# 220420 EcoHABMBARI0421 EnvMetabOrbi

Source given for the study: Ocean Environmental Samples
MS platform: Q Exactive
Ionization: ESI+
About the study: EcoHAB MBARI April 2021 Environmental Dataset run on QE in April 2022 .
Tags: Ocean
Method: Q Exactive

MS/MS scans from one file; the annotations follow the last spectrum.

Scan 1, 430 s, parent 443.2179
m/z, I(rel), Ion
98.060, 1, 
100.039, 4, 
116.071, 100, C5H10NO2+
117.091, 2, 
135.080, 10, C9H11O+
145.065, 2, 
145.101, 3, 
147.081, 6, C10H11O+
155.085, 2, 
161.096, 12, C11H13O+
173.096, 36, C12H13O+
210.113, 1, 
232.133, 2, 
234.113, 95, C13H16NO3+
383.197, 2, 
401.208, 17, C22H29N2O5+ (loss of C2H2O)
425.208, 32, C24H29N2O5+ (loss of H2O)
443.218, 49, C24H31N2O6+ (precursor)
Scan 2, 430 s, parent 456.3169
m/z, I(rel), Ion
80.948, 1, 
85.065, 1, 
97.065, 5, C6H9O+
101.060, 2, 
103.075, 16, C5H11O2+
115.075, 21, C6H11O2+
117.055, 2, 
117.091, 11, C6H13O2+
131.070, 100, C6H11O3+
155.107, 7, C9H15O2+
173.117, 2, 
175.133, 4, 
189.112, 6, C9H17O4+
231.160, 2, 
233.176, 2, 
247.154, 2, 
251.185, 4, C12H27O5+
439.291, 2, 
Scan 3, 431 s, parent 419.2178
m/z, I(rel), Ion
100.039, 3, 
107.049, 1, 
135.080, 22, C9H11O+
145.101, 1, 
147.081, 4, 
161.096, 5, C11H13O+
173.096, 16, C12H13O+
209.117, 26, C12H17O3+
234.113, 100, C13H16NO3+ (loss of C9H15NO3)
402.191, 2, 
Scan 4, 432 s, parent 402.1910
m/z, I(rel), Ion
80.948, 2, 
91.055, 1, 
100.039, 4, 
107.049, 3, 
116.071, 7, C5H10NO2+
127.971, 1, 
135.081, 46, C9H11O+
145.065, 2, 
145.101, 4, 
147.081, 5, C10H11O+
154.113, 2, 
155.085, 3, 
161.096, 10, C11H13O+
173.096, 26, C12H13O+
174.075, 2, 
193.086, 5, C11H13O3+
209.117, 28, C12H17O3+ (loss of C10H11NO3)
234.113, 100, C13H16NO3+ (loss of C9H12O3)
313.290, 2, 
313.323, 4, 
Scan 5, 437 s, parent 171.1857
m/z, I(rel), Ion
86.097, 5, C5H12N+ (loss of C5H11N)
88.953, 2, 
89.071, 2, 
100.112, 100, C6H14N+ (loss of C4H9N)
113.107, 8, C6H13N2+ (loss of C4H10)
128.143, 3, 
141.139, 1, 
142.147, 31, 
171.186, 12, C10H23N2+ (precursor)
Scan 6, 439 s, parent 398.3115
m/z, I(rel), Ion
80.948, 10, 
82.945, 3, 
101.096, 3, 
103.076, 3, 
115.075, 8, C6H11O2+
115.119, 3, 
117.091, 100, C6H13O2+
131.070, 4, C6H11O3+
131.106, 5, C7H15O2+
143.107, 20, C8H15O2+
175.133, 39, C9H19O3+
207.160, 3, 
233.174, 12, 
313.216, 3, 
313.280, 6, 
313.321, 7, 
313.351, 5, 
381.284, 15, C19H41O7+ (loss of NH3)
Scan 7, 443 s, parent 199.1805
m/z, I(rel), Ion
80.948, 4, 
81.070, 1, 
82.945, 2, 
83.086, 10, C6H11+ (loss of C5H12N2O)
97.076, 1, 
100.076, 76, C5H10NO+ (loss of C6H13N)
107.085, 1, 
112.100, 1, 
117.102, 7, C5H13N2O+ (loss of C6H10)
121.101, 1, 
123.080, 1, 
139.076, 1, 
139.113, 1, 
141.139, 14, C8H17N2+ (loss of C3H6O)
170.178, 21, 
199.181, 100, C11H23N2O+ (precursor)
Scan 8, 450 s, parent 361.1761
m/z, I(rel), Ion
107.049, 5, C7H7O+
135.081, 100, C9H11O+
147.080, 3, 
159.081, 13, C11H11O+
161.096, 2, 
171.080, 4, 
189.091, 5, C12H13O2+ (loss of C7H12N2O3)
250.108, 68, C13H16NO4+ (loss of C6H9NO)
Scan 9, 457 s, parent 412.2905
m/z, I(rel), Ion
80.948, 2, 
82.945, 1, 
87.044, 33, C4H7O2+
91.892, 1, 
103.076, 1, 
115.075, 2, 
117.091, 15, C6H13O2+
131.070, 5, C6H11O3+
145.086, 100, C7H13O3+
175.133, 5, C9H19O3+
203.127, 3, 
233.175, 2, 
311.294, 5, 
371.163, 2, 
395.265, 6, C19H39O8+ (loss of NH3)
Scan 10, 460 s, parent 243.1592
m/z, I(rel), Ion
81.070, 17, C6H9+ (loss of C7H14O4)
83.086, 9, C6H11+ (loss of C7H12O4)
91.054, 5, C7H7+ (loss of C6H16O4)
93.070, 6, C7H9+ (loss of C6H14O4)
95.086, 28, C7H11+ (loss of C6H12O4)
97.065, 5, C6H9O+ (loss of C7H14O3)
105.070, 11, C8H9+ (loss of C5H14O4)
107.086, 5, C8H11+ (loss of C5H12O4)
119.086, 20, C9H11+ (loss of C4H12O4)
121.101, 8, C9H13+ (loss of C4H10O4)
123.081, 14, C8H11O+ (loss of C5H12O3)
133.101, 13, C10H13+ (loss of C3H10O4)
135.117, 9, C10H15+ (loss of C3H8O4)
137.133, 15, C10H17+ (loss of C3H6O4)
147.117, 7, C11H15+ (loss of C2H8O4)
161.133, 78, C12H17+ (loss of CH6O4)
171.117, 17, C13H15+ (loss of H8O4)
179.143, 45, C12H19O+ (loss of CH2O2 + H2O)
189.127, 25, C13H17O+ (loss of 3 H2O)
207.138, 14, C13H19O2+ (loss of 2 H2O)
225.148, 21, C13H21O3+ (loss of H2O)
243.160, 100, C13H23O4+ (precursor)
Scan 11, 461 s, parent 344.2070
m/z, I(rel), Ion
99.081, 22, C6H11O+
109.101, 5, C8H13+
119.086, 5, C9H11+
135.080, 3, 
137.096, 8, C9H13O+
151.039, 6, C8H7O3+ (loss of C9H23NO3)
151.112, 3, 
165.091, 99, C10H13O2+ (loss of C7H17NO4)
169.050, 13, C8H9O4+ (loss of C9H21NO2)
179.107, 29, C11H15O2+ (loss of C6H15NO4)
193.087, 5, 
207.102, 76, 
209.154, 8, C13H21O2+ (loss of C4H9NO4)
211.097, 22, C11H15O4+ (loss of C6H15NO2)
225.112, 100, C12H17O4+ (loss of C5H13NO2)
253.107, 4, 
291.163, 3, 
291.196, 9, 
309.170, 79, C17H25O5+ (loss of H2O + NH3)
309.204, 3, 
327.180, 13, C17H27O6+ (loss of NH3)
344.207, 4, C17H30NO6+ (precursor)
Scan 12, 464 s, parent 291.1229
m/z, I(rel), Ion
81.070, 11, C6H9+
95.086, 8, C7H11+ (loss of C9H8O5)
121.101, 11, C9H13+ (loss of C7H6O5)
139.112, 32, C9H15O+ (loss of C7H4O4)
157.123, 14, 
161.097, 6, C11H13O+ (loss of C5H6O4)
189.091, 6, C12H13O2+ (loss of C4H6O3)
194.057, 6, 
195.101, 6, C11H15O3+ (loss of C5H4O2)
197.081, 11, C10H13O4+ (loss of C6H6O)
199.075, 10, C13H11O2+ (loss of C3H8O3)
203.107, 8, C13H15O2+ (loss of C3H4O3)
213.092, 9, C14H13O2+ (loss of C2H6O3)
221.081, 12, C12H13O4+ (loss of C4H6O)
231.102, 29, C14H15O3+ (loss of C2H4O2)
235.096, 8, C13H15O4+ (loss of C3H4O)
241.086, 8, C15H13O3+ (loss of CH6O2)
259.097, 100, C15H15O4+ (loss of CH4O)
263.128, 17, C15H19O4+ (loss of CO)
273.112, 13, C16H17O4+ (loss of H2O)
273.184, 6, 
291.123, 93, C16H19O5+ (precursor)
Scan 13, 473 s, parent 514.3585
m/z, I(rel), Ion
80.948, 1, 
85.065, 1, 
87.044, 2, 
88.076, 2, 
91.893, 2, 
97.065, 5, C6H9O+
103.076, 15, C5H11O2+
115.076, 25, C6H11O2+
117.091, 9, C6H13O2+
131.070, 100, C6H11O3+
162.074, 1, 
175.133, 6, C9H19O3+
189.113, 5, C9H17O4+
233.176, 1, 
251.186, 2, 
309.229, 3, 
497.336, 2, 
Scan 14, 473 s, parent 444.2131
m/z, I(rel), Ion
100.039, 3, 
135.080, 5, C9H11O+
145.065, 1, 
145.101, 2, 
147.080, 4, 
155.085, 1, 
161.096, 6, C11H13O+
173.096, 20, C12H13O+
234.113, 100, C13H16NO3+
427.187, 27, C23H27N2O6+ (loss of NH3)
Scan 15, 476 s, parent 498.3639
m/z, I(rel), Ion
79.055, 1, 
80.948, 1, 
87.044, 1, 
87.081, 2, 
97.065, 22, C6H9O+
99.081, 2, 
101.096, 1, 
115.075, 100, C6H11O2+
117.091, 26, C6H13O2+
173.117, 3, 
175.133, 11, C9H19O3+
231.159, 2, 
233.175, 5, C12H25O4+
289.200, 1, 
498.365, 2, C24H52NO9+ (precursor)
Scan 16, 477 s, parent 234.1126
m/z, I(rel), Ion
91.054, 4, 
100.040, 16, C4H6NO2+ (loss of C9H10O)
105.070, 4, 
107.049, 10, C7H7O+ (loss of C6H9NO2)
111.044, 4, C6H7O2+ (loss of C7H9NO)
117.070, 7, C9H9+ (loss of C4H7NO3)
119.086, 4, C9H11+ (loss of C4H5NO3)
130.078, 4, 
133.065, 5, C9H9O+ (loss of C4H7NO2)
135.081, 73, C9H11O+ (loss of C4H5NO2)
143.086, 6, C11H11+ (loss of C2H5NO3)
145.065, 12, C10H9O+ (loss of C3H7NO2)
145.101, 17, C11H13+ (loss of C2H3NO3)
147.081, 31, C10H11O+ (loss of C3H5NO2)
155.071, 7, C8H11O3+ (loss of C5H5N)
155.086, 11, C12H11+ (loss of CH5NO3)
158.073, 4, 
161.096, 38, C11H13O+ (loss of C2H3NO2)
173.096, 100, C12H13O+ (loss of CH3NO2)
188.092, 13, 
217.107, 17, 
234.113, 86, C13H16NO3+ (precursor)
Scan 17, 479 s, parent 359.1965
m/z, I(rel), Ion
81.070, 4, 
91.892, 4, 
95.086, 4, 
99.087, 3, 
107.049, 5, C7H7O+
133.102, 4, 
135.081, 100, C9H11O+
159.116, 4, 
173.096, 10, C12H13O+ (loss of C8H14N2O3)
233.112, 9, 
234.113, 63, C13H16NO3+ (loss of C7H11NO)
261.226, 3, 
281.117, 6, C18H17O3+ (loss of C2H10N2O)
359.196, 22, C20H27N2O4+ (precursor)
Scan 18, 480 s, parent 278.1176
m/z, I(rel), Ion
79.055, 1, C6H7+ (loss of C12H9NO2)
85.048, 1, 
91.054, 19, C7H7+ (loss of C11H9NO2)
91.890, 2, 
97.091, 1, 
171.138, 2, 
172.141, 2, 
200.071, 3, C12H10NO2+ (loss of C6H6)
260.108, 23, C18H14NO+ (loss of H2O)
278.118, 100, C18H16NO2+ (precursor)
Scan 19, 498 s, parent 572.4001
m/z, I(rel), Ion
80.948, 1, 
101.096, 1, 
103.075, 11, C5H11O2+
115.075, 3, 
117.091, 13, C6H13O2+
131.070, 100, C6H11O3+
175.133, 7, C9H19O3+
189.112, 5, C9H17O4+
233.175, 1, 
247.154, 2, 
305.195, 1, 
313.352, 2, 
313.388, 2, 
457.510, 1, 
Scan 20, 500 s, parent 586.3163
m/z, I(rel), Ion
107.049, 7, C7H7O+
112.926, 2, 
117.091, 3, C6H13O2+
130.087, 3, C6H12NO2+
131.070, 8, C6H11O3+
133.065, 2, C9H9O+
135.080, 36, C9H11O+
267.138, 13, C18H19O2+
358.201, 7, C21H28NO4+
586.316, 100, C36H44NO6+ (precursor)
Scan 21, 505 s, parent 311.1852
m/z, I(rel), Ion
80.948, 6, 
81.070, 5, C6H9+
83.086, 7, C6H11+
95.085, 4, C7H11+
97.101, 6, C7H13+
107.049, 4, C7H7O+
107.086, 6, C8H11+
109.101, 5, C8H13+
121.102, 5, C9H13+ (loss of C8H14O5)
127.076, 8, C7H11O2+ (loss of C10H16O3)
153.055, 4, C8H9O3+ (loss of C9H18O2)
163.112, 8, C11H15O+ (loss of C6H12O4)
181.123, 5, C11H17O2+ (loss of C6H10O3)
191.107, 7, C12H15O2+ (loss of C5H12O3)
209.117, 100, C12H17O3+ (loss of C5H10O2)
218.126, 5, 
237.112, 78, C13H17O4+ (loss of C4H10O)
255.122, 16, C13H19O5+ (loss of C4H8)
265.181, 33, C16H25O3+ (loss of CH2O2)
293.174, 24, C17H25O4+ (loss of H2O)
293.206, 5, 
311.185, 25, C17H27O5+ (precursor)
Scan 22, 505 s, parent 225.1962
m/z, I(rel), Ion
83.086, 5, C6H11+ (piece *C1CCCCC1)
100.112, 37, C6H14N+ (piece *NC1CCCCC1)
143.118, 7, C7H15N2O+ (piece *NC(=O)NC1CCCCC1)
225.196, 100, C13H25N2O+ (precursor)
Scan 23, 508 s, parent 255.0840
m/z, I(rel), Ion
80.948, 17, 
81.070, 6, C6H9+ (loss of C10H6OS)
93.070, 11, C7H9+ (loss of C9H6OS)
95.085, 7, 
121.064, 10, C8H9O+ (loss of C8H6S)
121.101, 6, 
128.953, 4, 
135.117, 6, 
147.026, 18, C9H7S+ (loss of C7H8O)
153.091, 5, 
175.021, 17, C10H7OS+ (loss of C6H8)
184.034, 5, 
185.042, 82, C12H9S+ (loss of C4H6O)
195.137, 6, 
199.059, 5, C13H11S+ (loss of C3H4O)
213.037, 97, C13H9OS+ (loss of C3H6)
223.112, 7, C16H15O+ (loss of S)
225.072, 4, 
237.072, 12, 
240.060, 9, 
240.114, 5, 
255.084, 100, C16H15OS+ (precursor)
Scan 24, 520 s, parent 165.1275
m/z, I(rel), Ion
79.054, 2, C6H7+ (loss of C5H10O)
81.070, 11, C6H9+ (loss of C5H8O)
83.060, 1, 
83.086, 1, C6H11+ (loss of C5H6O)
91.054, 1, C7H7+ (loss of C4H10O)
93.070, 2, C7H9+ (loss of C4H8O)
95.086, 4, C7H11+ (loss of C4H6O)
105.070, 9, C8H9+ (loss of C3H8O)
107.085, 1, C8H11+ (loss of C3H6O)
109.065, 16, C7H9O+ (loss of C4H8)
119.086, 4, C9H11+ (loss of C2H6O)
121.101, 9, C9H13+ (loss of C2H4O)
123.081, 1, C8H11O+ (loss of C3H6)
123.117, 2, C9H15+ (loss of C2H2O)
124.088, 1, 
137.132, 1, 
147.117, 4, C11H15+ (loss of H2O)
165.128, 100, C11H17O+ (precursor)
Scan 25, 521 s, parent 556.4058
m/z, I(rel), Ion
80.948, 2, 
87.081, 2, 
97.065, 21, C6H9O+
110.064, 1, 
115.075, 100, C6H11O2+
117.091, 24, C6H13O2+
137.103, 1, 
149.946, 1, 
173.117, 3, 
175.133, 7, C9H19O3+
191.128, 1, 
226.118, 1, 
233.175, 3, 
313.284, 2, 
313.330, 3, 
313.362, 3, 

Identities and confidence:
1 (443.2179): The ion is C24H31N2O6+. Confidence 0.99.
2 (456.3169): C21H46NO9+; most likely C21H42O9 as [M+NH4]+. No structure assigned.
Ranked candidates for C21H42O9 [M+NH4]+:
- CC(O)COC(C)COC(C)COC(C)COC(C)COC(C)COC(C)C(=O)O (in silico) 19%
- CC(O)COC(C)COC(C)COC(C)COC(C)COC(C)COCCC(=O)O 8%
- not listed 73%
3 (419.2178): C22H31N2O6+; most likely C22H27NO6 as [M+NH4]+. No structure assigned. Confidence 0.99.
Ranked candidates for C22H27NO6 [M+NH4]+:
- CC(C)(c1ccc(OCC(O)CO)cc1)c1ccc(OCC2CNC(=O)O2)cc1 (in silico) 19%
- not listed 81%
4 (402.1910): C22H28NO6+; most likely C22H27NO6 as [M+H]+. No structure assigned.
Ranked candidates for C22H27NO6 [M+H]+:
- CC(C)(c1ccc(OCC(O)CO)cc1)c1ccc(OCC2CNC(=O)O2)cc1 (in silico) 22%
- not listed 78%
5 (171.1857): C10H23N2+; most likely C10H22N2 as [M+H]+. No structure assigned. Confidence 0.87.
Ranked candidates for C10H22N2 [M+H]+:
- N,N,N',N'-tetraethylethene-1,2-diamine, CCN(C=CN(CC)CC)CC 17%
- not listed 83%
6 (398.3115): C19H44NO7+; most likely C19H40O7 as [M+NH4]+. No structure assigned. Likely class: Organooxygen compounds. Confidence 0.96.
Ranked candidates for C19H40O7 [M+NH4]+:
- COCC(C)OCC(C)OCC(C)OCC(C)OCC(C)OCC(C)O 24%
- COC(C)COC(C)COC(C)COC(C)COC(C)COC(C)CO 19%
- COCCCOCCCOCCCOCCCOCCCOCCCO 3%
- not listed 54%
7 (199.1805): C11H23N2O+; most likely C11H22N2O as [M+H]+. No structure assigned.
8 (361.1761): The ion is C19H25N2O5+. Confidence 0.90.
9 (412.2905): C19H42NO8+; most likely C19H38O8 as [M+NH4]+. No structure assigned. Confidence 0.89.
10 (243.1592): The ion is C13H23O4+.
11 (344.2070): C17H30NO6+; most likely C17H26O6 as [M+NH4]+. No structure assigned. Confidence 0.99.
12 (291.1229): The ion is C16H19O5+. Confidence 1.00.
13 (514.3585): C24H52NO10+; most likely C24H48O10 as [M+NH4]+. No structure assigned. Confidence 0.97.
Ranked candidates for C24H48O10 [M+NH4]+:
- CC(O)COC(C)COC(C)COC(C)COC(C)COC(C)COC(C)COC(C)C(=O)O (in silico) 13%
- CC(O)COC(C)COC(C)COC(C)COC(C)COC(C)COC(C)COCCC(=O)O 10%
- CC(O)COC(C)COC(C)COC(C)C(=O)OC(C)COC(C)COC(C)COC(C)CO 4%
- not listed 73%
14 (444.2131): The ion is C23H30N3O6+. Confidence 1.00.
15 (498.3639): C24H52NO9+; most likely C24H48O9 as [M+NH4]+. No structure assigned. Confidence 0.92.
16 (234.1126): The ion is C13H16NO3+. Likely class: Phenol ethers. Confidence 1.00.
17 (359.1965): The ion is C20H27N2O4+.
18 (278.1176): C18H16NO2+; most likely C18H15NO2 as [M+H]+. No structure assigned. Confidence 0.84.
19 (572.4001): C27H58NO11+; most likely C27H54O11 as [M+NH4]+. No structure assigned. Confidence 0.99.
Ranked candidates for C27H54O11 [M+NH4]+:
- CC(O)COC(C)COC(C)COC(C)COC(C)COC(C)COC(C)COC(C)COC(C)C(=O)O (in silico) 21%
- CC(O)COC(C)COC(C)COC(C)C(=O)OC(C)COC(C)COC(C)COC(C)COC(C)CO 6%
- CC(O)COC(C)COC(C)COC(C)COC(C)COC(C)COC(C)COC(C)COCCC(=O)O 4%
- not listed 69%
20 (586.3163): C36H44NO6+; most likely C36H43NO6 as [M+H]+. No structure assigned. Likely class: Benzene and substituted derivatives. Confidence 0.93.
Ranked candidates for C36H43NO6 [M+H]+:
- CC(C)(c1ccc(O)cc1)c1ccc(OCC(O)CNCC(O)COc2ccc(C(C)(C)c3ccc(O)cc3)cc2)cc1 (in silico) 18%
- not listed 82%
21 (311.1852): The ion is C17H27O5+. Confidence 0.94.
22 (225.1962): Best structure, with high confidence: Dicyclohexylurea, O=C(NC1CCCCC1)NC1CCCCC1 (C13H24N2O, [M+H]+). Confidence 0.98.
Ranked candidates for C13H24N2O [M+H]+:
- Dicyclohexylurea, O=C(NC1CCCCC1)NC1CCCCC1 98%
- not listed 2%
23 (255.0840): The ion is C16H15OS+.
24 (165.1275): The ion is C11H17O+. Confidence 1.00.
25 (556.4058): C27H58NO10+; most likely C27H54O10 as [M+NH4]+. No structure assigned. Confidence 0.96.
